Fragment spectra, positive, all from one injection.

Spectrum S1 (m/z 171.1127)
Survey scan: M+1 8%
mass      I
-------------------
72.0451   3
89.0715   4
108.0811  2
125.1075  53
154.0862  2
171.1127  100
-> Likely formula C8H14N2O2 ([M+H]+, ion C8H15N2O2+). Class: Carboxylic acids and derivatives. tR 470 s. Energy setting: 35.
Peak assignments: 72.0451 C3H6NO+ (loss of C5H9NO); 89.0715 C3H9N2O+ (loss of C5H6O); 125.1075 C7H13N2+ (loss of CH2O2); 154.0862 C8H12NO2+ (loss of NH3); 171.1127 precursor

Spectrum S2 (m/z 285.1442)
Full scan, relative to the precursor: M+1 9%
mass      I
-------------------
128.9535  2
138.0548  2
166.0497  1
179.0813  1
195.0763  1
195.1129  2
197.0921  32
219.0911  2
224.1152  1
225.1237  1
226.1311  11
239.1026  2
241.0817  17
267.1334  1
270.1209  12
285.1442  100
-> [M+H]+ of Palythene (C13H20N2O5); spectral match. CC=CNC1=C(OC)C(=NCC(=O)O)CC(O)(CO)C1 Could also be CCC=NC1=C(OC)C(=NCC(=O)O)CC(O)(CO)C1. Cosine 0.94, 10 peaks. tR 474 s. Energy setting: 35.
Peak assignments: 138.0548 C7H8NO2+; 179.0813 C9H11N2O2+; 195.1129 C10H15N2O2+ (loss of C3H6O3); 197.0921 C9H13N2O3+ (loss of C4H8O2); 226.1311 C11H18N2O3+•; 239.1026 C11H15N2O4+ (loss of C2H6O); 241.0817 C10H13N2O5+ (loss of C3H8); 270.1209 C12H18N2O5+•; 285.1442 precursor

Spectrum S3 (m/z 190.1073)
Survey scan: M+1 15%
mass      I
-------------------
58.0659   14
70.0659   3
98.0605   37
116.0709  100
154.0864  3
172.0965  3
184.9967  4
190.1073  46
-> Composition C8H16NO4+; not identified further. Class: Carboxylic acids and derivatives. tR 474 s. Energy setting: 35.
Peak assignments: 58.0659 C3H8N+; 98.0605 C5H8NO+ (loss of C3H8O3); 116.0709 C5H10NO2+ (loss of C3H6O2); 190.1073 precursor

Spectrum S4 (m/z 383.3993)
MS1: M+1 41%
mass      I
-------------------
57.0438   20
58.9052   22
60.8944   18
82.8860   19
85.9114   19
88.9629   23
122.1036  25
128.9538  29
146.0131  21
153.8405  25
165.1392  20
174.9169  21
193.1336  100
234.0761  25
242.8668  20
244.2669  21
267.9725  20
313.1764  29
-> Unknown. tR 474 s. Energy setting: 35.

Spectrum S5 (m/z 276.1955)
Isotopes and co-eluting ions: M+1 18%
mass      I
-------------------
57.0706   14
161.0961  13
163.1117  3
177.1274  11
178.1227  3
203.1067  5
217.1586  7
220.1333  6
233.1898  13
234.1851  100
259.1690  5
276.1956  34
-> Composition C17H26NO2+; not identified further. tR 475 s. Energy setting: 35.
Ranked candidates for C17H25NO2 [M+H]+: CC(C)(C)c1cc(C2CC(=O)N2)cc(C(C)(C)C)c1O (in silico), p=0.10; 3-(3,5-ditert-butyl-2-hydroxyphenyl)prop-2-enamide, CC(C)(C)c1cc(C=CC(N)=O)c(O)c(C(C)(C)C)c1, p=0.03; other, p=0.87
Peak assignments: 57.0706 C4H9+; 161.0961 C11H13O+; 177.1274 C12H17O+ (loss of C5H9NO); 203.1067 C13H15O2+ (loss of C4H11N); 217.1586 C15H21O+ (loss of C2H5NO); 220.1333 C13H18NO2+ (loss of C4H8); 233.1898 C16H25O+ (loss of HNCO); 234.1851 C15H24NO+ (loss of C2H2O); 259.1690 C17H23O2+ (loss of NH3); 276.1956 precursor

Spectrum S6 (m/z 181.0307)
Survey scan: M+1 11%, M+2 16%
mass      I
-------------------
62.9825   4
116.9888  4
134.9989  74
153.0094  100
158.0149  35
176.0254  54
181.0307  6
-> No annotation. tR 479 s. Energy setting: 35.

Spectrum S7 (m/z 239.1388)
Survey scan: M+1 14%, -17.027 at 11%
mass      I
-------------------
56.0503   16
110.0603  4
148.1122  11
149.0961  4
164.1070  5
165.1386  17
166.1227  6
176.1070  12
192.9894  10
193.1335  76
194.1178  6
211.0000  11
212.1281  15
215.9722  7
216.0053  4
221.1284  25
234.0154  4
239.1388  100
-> Composition C12H19N2O3+; not identified further. tR 479 s. Energy setting: 35.
Peak assignments: 56.0503 C3H6N+; 110.0603 C6H8NO+; 148.1122 C10H14N+ (loss of C2H5NO3); 149.0961 C10H13O+ (loss of C2H6N2O2); 164.1070 C10H14NO+ (loss of C2H5NO2); 165.1386 C10H17N2+ (loss of C2H2O3); 166.1227 C10H16NO+ (loss of C2H3NO2); 176.1070 C11H14NO+ (loss of CH5NO2); 193.1335 C11H17N2O+ (loss of CH2O2); 194.1178 C11H16NO2+ (loss of CH3NO); 212.1281 C11H18NO3+ (loss of HCN); 221.1284 C12H17N2O2+ (loss of H2O); 239.1388 precursor

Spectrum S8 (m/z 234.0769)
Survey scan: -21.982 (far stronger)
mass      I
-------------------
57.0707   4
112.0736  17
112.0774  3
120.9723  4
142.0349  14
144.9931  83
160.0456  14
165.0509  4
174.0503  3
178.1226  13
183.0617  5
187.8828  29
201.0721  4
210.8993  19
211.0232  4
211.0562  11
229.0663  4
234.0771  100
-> Composition C7H17NNaO4S+; not identified further. This ion alone may not settle the call. tR 482 s. Energy setting: 35.
Peak assignments: 57.0707 C4H9+; 112.0736 C4H11NNaO+; 144.9931 C3H6NaO3S+ (loss of C4H11NO); 234.0771 precursor

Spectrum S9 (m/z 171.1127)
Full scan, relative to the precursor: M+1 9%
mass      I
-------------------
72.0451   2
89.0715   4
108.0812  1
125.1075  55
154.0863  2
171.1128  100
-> Likely formula C8H14N2O2 ([M+H]+, ion C8H15N2O2+). tR 482 s. Energy setting: 35.
Peak assignments: 72.0451 C3H6NO+ (loss of C5H9NO); 89.0715 C3H9N2O+ (loss of C5H6O); 125.1075 C7H13N2+ (loss of CH2O2); 171.1128 precursor

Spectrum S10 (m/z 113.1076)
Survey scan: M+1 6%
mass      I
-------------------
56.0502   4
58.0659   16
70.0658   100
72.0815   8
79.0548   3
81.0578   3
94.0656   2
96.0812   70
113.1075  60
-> Likely formula C6H12N2 ([M+H]+, ion C6H13N2+). tR 483 s. Energy setting: 35.
Peak assignments: 58.0659 C3H8N+ (loss of C3H5N); 70.0658 C4H8N+ (loss of C2H5N); 72.0815 C4H10N+ (loss of C2H3N); 96.0812 C6H10N+ (loss of NH3); 113.1075 precursor

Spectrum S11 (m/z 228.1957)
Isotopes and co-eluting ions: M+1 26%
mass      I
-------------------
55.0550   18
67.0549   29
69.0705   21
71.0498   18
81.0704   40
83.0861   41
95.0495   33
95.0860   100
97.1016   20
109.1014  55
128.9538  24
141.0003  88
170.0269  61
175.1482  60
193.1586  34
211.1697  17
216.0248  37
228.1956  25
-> Composition C13H26NO2+; not identified further. tR 484 s. Energy setting: 35.
Peak assignments: 55.0550 C4H7+; 67.0549 C5H7+; 69.0705 C5H9+; 71.0498 C4H7O+; 81.0704 C6H9+; 83.0861 C6H11+; 95.0495 C6H7O+; 95.0860 C7H11+; 97.1016 C7H13+; 109.1014 C8H13+; 175.1482 C13H19+ (loss of 2 H2O + NH3); 193.1586 C13H21O+ (loss of H2O + NH3); 211.1697 C13H23O2+ (loss of NH3); 228.1956 precursor

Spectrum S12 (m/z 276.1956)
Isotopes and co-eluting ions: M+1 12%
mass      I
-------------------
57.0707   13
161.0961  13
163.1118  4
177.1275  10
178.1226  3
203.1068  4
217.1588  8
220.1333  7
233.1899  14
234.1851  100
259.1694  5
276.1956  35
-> Composition C17H26NO2+; not identified further. tR 486 s. Energy setting: 35.
Ranked candidates for C17H25NO2 [M+H]+: CC(C)(C)c1cc(C2CC(=O)N2)cc(C(C)(C)C)c1O (in silico), p=0.10; 3-(3,5-ditert-butyl-2-hydroxyphenyl)prop-2-enamide, CC(C)(C)c1cc(C=CC(N)=O)c(O)c(C(C)(C)C)c1, p=0.03; other, p=0.87
Peak assignments: 57.0707 C4H9+; 161.0961 C11H13O+; 177.1275 C12H17O+ (loss of C5H9NO); 203.1068 C13H15O2+ (loss of C4H11N); 217.1588 C15H21O+ (loss of C2H5NO); 220.1333 C13H18NO2+ (loss of C4H8); 233.1899 C16H25O+ (loss of HNCO); 234.1851 C15H24NO+ (loss of C2H2O); 259.1694 C17H23O2+ (loss of NH3); 276.1956 precursor

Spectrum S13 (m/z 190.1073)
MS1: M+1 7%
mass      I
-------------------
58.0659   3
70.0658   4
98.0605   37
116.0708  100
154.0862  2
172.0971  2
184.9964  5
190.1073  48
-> Composition C8H16NO4+; not identified further. Class: Carboxylic acids and derivatives. tR 486 s. Energy setting: 35.
Peak assignments: 70.0658 C4H8N+; 98.0605 C5H8NO+ (loss of C3H8O3); 116.0708 C5H10NO2+ (loss of C3H6O2); 190.1073 precursor

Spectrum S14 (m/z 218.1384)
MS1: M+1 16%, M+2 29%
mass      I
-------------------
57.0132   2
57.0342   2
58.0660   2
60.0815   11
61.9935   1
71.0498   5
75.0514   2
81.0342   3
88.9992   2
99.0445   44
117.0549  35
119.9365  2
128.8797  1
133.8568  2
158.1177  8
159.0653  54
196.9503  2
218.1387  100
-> Composition C10H20NO4+; not identified further. tR 488 s. Energy setting: 35.
Peak assignments: 57.0342 C3H5O+; 60.0815 C3H10N+; 71.0498 C4H7O+; 81.0342 C5H5O+; 99.0445 C5H7O2+; 117.0549 C5H9O3+; 158.1177 C8H16NO2+ (loss of C2H4O2); 159.0653 C7H11O4+ (loss of C3H9N); 218.1387 precursor

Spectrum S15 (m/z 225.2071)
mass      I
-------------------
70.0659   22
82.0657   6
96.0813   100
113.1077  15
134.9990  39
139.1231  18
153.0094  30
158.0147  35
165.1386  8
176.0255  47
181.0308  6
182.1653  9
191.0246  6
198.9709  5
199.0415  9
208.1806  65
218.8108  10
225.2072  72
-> Likely formula C12H24N4 ([M+H]+, ion C12H25N4+). tR 489 s. Energy setting: 35.
Ranked candidates for C12H24N4 [M+H]+: CC1CC2NC(C)NC3NC(C)CC(N1)C23, p=0.24; 5,12-dimethyl-1,4,8,11-tetrazacyclotetradeca-4,11-diene, CC1=NCCNCCC(C)=NCCNCC1, p=0.15; CC1CC2NC(C)CC3NC(C)CC(N1)N32, p=0.06; other, p=0.55
Peak assignments: 70.0659 C4H8N+; 82.0657 C5H8N+; 96.0813 C6H10N+; 113.1077 C6H13N2+; 139.1231 C8H15N2+ (loss of C4H10N2); 165.1386 C10H17N2+ (loss of C2H8N2); 182.1653 C10H20N3+ (loss of C2H5N); 208.1806 C12H22N3+ (loss of NH3); 225.2072 precursor

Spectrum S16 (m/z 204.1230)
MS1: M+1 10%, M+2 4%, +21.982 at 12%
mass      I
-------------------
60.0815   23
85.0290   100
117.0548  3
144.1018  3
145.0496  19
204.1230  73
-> Composition C9H18NO4+; not identified further. Class: Carboxylic acids and derivatives. tR 493 s. Energy setting: 35.
Peak assignments: 60.0815 C3H10N+; 85.0290 C4H5O2+; 145.0496 C6H9O4+ (loss of C3H9N); 204.1230 precursor

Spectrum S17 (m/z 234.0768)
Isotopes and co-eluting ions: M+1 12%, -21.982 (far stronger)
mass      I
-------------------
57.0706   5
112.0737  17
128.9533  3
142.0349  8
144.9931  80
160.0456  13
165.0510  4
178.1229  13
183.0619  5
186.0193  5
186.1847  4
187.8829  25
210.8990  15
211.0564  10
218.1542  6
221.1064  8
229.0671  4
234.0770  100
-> Composition C7H17NNaO4S+; not identified further. This ion alone may not settle the call. tR 493 s. Energy setting: 35.
Peak assignments: 57.0706 C4H9+; 112.0737 C4H11NNaO+; 144.9931 C3H6NaO3S+ (loss of C4H11NO); 234.0770 precursor

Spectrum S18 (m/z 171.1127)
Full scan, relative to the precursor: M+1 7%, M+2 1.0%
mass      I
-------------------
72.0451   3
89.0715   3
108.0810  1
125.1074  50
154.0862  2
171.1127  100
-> Likely formula C8H14N2O2 ([M+H]+, ion C8H15N2O2+). Class: Carboxylic acids and derivatives. tR 494 s. Energy setting: 35.
Peak assignments: 72.0451 C3H6NO+ (loss of C5H9NO); 89.0715 C3H9N2O+ (loss of C5H6O); 125.1074 C7H13N2+ (loss of CH2O2); 154.0862 C8H12NO2+ (loss of NH3); 171.1127 precursor

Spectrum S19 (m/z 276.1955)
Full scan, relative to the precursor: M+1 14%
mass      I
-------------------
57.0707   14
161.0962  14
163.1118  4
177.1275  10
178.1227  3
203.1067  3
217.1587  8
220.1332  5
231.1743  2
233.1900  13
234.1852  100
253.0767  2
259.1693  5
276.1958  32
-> Composition C17H26NO2+; not identified further. tR 497 s. Energy setting: 35.
Peak assignments: 57.0707 C4H9+; 161.0962 C11H13O+; 177.1275 C12H17O+ (loss of C5H9NO); 217.1587 C15H21O+ (loss of C2H5NO); 220.1332 C13H18NO2+ (loss of C4H8); 233.1900 C16H25O+ (loss of HNCO); 234.1852 C15H24NO+ (loss of C2H2O); 259.1693 C17H23O2+ (loss of NH3); 276.1958 precursor

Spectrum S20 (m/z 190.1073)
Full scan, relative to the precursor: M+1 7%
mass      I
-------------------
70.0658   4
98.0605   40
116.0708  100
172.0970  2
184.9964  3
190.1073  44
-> Composition C8H16NO4+; not identified further. Class: Carboxylic acids and derivatives. tR 497 s. Energy setting: 35.
Peak assignments: 70.0658 C4H8N+; 98.0605 C5H8NO+ (loss of C3H8O3); 116.0708 C5H10NO2+ (loss of C3H6O2); 190.1073 precursor

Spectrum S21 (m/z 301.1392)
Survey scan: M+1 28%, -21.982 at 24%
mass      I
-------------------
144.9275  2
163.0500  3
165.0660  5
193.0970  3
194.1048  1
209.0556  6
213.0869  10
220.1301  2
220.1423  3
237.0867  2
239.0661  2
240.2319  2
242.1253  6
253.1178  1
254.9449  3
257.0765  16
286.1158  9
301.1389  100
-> Likely formula C13H20N2O6 ([M+H]+, ion C13H21N2O6+). Class: Carboxylic acids and derivatives. tR 498 s. Energy setting: 35.
Peak assignments: 163.0500 C8H7N2O2+; 165.0660 C8H9N2O2+; 193.0970 C10H13N2O2+; 213.0869 C9H13N2O4+ (loss of C4H8O2); 237.0867 C11H13N2O4+ (loss of C2H8O2); 239.0661 C10H11N2O5+ (loss of C3H10O); 257.0765 C10H13N2O6+ (loss of C3H8); 286.1158 C12H18N2O6+•; 301.1389 precursor

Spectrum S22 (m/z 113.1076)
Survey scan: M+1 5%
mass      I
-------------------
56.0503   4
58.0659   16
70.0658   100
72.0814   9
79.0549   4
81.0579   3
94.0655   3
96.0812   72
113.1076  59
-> Likely formula C6H12N2 ([M+H]+, ion C6H13N2+). tR 499 s. Energy setting: 35.
Peak assignments: 58.0659 C3H8N+ (loss of C3H5N); 70.0658 C4H8N+ (loss of C2H5N); 72.0814 C4H10N+ (loss of C2H3N); 96.0812 C6H10N+ (loss of NH3); 113.1076 precursor

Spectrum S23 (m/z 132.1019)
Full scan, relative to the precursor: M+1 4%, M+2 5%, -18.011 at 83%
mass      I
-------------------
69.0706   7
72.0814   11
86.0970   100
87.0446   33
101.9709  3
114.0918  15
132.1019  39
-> Composition C6H14NO2+; not identified further. tR 501 s. Energy setting: 35.
Peak assignments: 69.0706 C5H9+ (loss of CH5NO2); 72.0814 C4H10N+ (loss of C2H4O2); 86.0970 C5H12N+ (loss of CH2O2); 87.0446 C4H7O2+ (loss of C2H7N); 114.0918 C6H12NO+ (loss of H2O); 132.1019 precursor

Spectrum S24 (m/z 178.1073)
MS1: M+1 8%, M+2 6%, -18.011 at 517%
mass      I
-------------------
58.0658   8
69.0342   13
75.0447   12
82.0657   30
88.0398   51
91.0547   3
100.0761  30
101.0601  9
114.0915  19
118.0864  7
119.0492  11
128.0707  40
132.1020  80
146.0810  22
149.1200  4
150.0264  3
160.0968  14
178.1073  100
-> Likely formula C7H15NO4 ([M+H]+, ion C7H16NO4+). Class: Carboxylic acids and derivatives. tR 501 s. Energy setting: 35.
Peak assignments: 58.0658 C3H8N+; 69.0342 C4H5O+; 75.0447 C3H7O2+; 82.0657 C5H8N+ (loss of C2H8O4); 88.0398 C3H6NO2+ (loss of C4H10O2); 100.0761 C5H10NO+ (loss of C2H6O3); 101.0601 C5H9O2+ (loss of C2H7NO2); 114.0915 C6H12NO+ (loss of CH2O2 + H2O); 118.0864 C5H12NO2+ (loss of C2H4O2); 128.0707 C6H10NO2+ (loss of CH6O2); 132.1020 C6H14NO2+ (loss of CH2O2); 146.0810 C6H12NO3+ (loss of CH4O); 160.0968 C7H14NO3+ (loss of H2O); 178.1073 precursor

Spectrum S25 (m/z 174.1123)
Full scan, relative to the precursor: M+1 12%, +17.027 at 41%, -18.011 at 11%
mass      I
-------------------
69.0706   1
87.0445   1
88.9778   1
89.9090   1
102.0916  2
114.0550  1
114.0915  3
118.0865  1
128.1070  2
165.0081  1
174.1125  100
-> Composition C8H16NO3+; not identified further. tR 502 s. Energy setting: 35.
Peak assignments: 69.0706 C5H9+; 87.0445 C4H7O2+ (loss of C4H9NO); 102.0916 C5H12NO+ (loss of C3H4O2); 114.0550 C5H8NO2+ (loss of C3H8O); 114.0915 C6H12NO+ (loss of C2H4O2); 118.0865 C5H12NO2+ (loss of C3H4O); 128.1070 C7H14NO+ (loss of CH2O2); 174.1125 precursor

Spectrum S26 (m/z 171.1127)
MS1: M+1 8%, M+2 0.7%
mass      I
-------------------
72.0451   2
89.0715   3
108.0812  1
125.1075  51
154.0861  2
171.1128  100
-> Likely formula C8H14N2O2 ([M+H]+, ion C8H15N2O2+). tR 505 s. Energy setting: 35.
Peak assignments: 72.0451 C3H6NO+ (loss of C5H9NO); 89.0715 C3H9N2O+ (loss of C5H6O); 125.1075 C7H13N2+ (loss of CH2O2); 171.1128 precursor

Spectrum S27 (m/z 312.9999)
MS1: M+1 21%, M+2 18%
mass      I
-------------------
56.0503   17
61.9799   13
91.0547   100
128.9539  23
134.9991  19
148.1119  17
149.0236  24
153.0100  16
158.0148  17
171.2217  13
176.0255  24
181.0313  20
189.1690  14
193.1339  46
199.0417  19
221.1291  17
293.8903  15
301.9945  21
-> Not annotated. tR 507 s. Energy setting: 35.

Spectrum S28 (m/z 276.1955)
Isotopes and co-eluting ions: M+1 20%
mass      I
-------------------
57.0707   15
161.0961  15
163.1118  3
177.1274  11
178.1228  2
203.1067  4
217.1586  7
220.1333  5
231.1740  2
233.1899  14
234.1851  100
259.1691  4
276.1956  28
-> Composition C17H26NO2+; not identified further. tR 508 s. Energy setting: 35.
Ranked candidates for C17H25NO2 [M+H]+: CC(C)(C)c1cc(C2CC(=O)N2)cc(C(C)(C)C)c1O (in silico), p=0.10; 3-(3,5-ditert-butyl-2-hydroxyphenyl)prop-2-enamide, CC(C)(C)c1cc(C=CC(N)=O)c(O)c(C(C)(C)C)c1, p=0.03; other, p=0.87
Peak assignments: 57.0707 C4H9+; 161.0961 C11H13O+; 177.1274 C12H17O+ (loss of C5H9NO); 217.1586 C15H21O+ (loss of C2H5NO); 220.1333 C13H18NO2+ (loss of C4H8); 233.1899 C16H25O+ (loss of HNCO); 234.1851 C15H24NO+ (loss of C2H2O); 259.1691 C17H23O2+ (loss of NH3); 276.1956 precursor

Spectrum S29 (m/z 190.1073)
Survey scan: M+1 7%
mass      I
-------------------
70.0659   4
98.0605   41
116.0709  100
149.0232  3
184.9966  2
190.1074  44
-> Composition C8H16NO4+; not identified further. Class: Carboxylic acids and derivatives. tR 509 s. Energy setting: 35.
Peak assignments: 70.0659 C4H8N+; 98.0605 C5H8NO+ (loss of C3H8O3); 116.0709 C5H10NO2+ (loss of C3H6O2); 190.1074 precursor

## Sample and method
MS platform: Q Exactive
Sample: treatment: 13C7,15N-labelled homarine; time: 48 hours; latitude and longitude as deposited: 48.15 N, 123.01 W; dose: 90 nM; method: HILIC positive mode DDA; material: marine particulate matter on filter; setting: Puget Sound seawater, 8 m depth, summer
Study: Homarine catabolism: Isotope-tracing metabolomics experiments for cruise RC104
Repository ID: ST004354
